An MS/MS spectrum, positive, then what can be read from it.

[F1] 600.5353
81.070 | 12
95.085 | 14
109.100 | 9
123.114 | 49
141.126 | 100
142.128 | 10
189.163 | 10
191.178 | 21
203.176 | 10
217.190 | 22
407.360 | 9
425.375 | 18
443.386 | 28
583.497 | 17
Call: No annotation. Retention 19.5 min.

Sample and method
Organism or sample type: Euphorbia platyclada
MS platform: Maxis II q-TOF
Preparation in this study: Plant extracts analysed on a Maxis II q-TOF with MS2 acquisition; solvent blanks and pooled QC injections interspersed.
Title: Various plant parts
Accession: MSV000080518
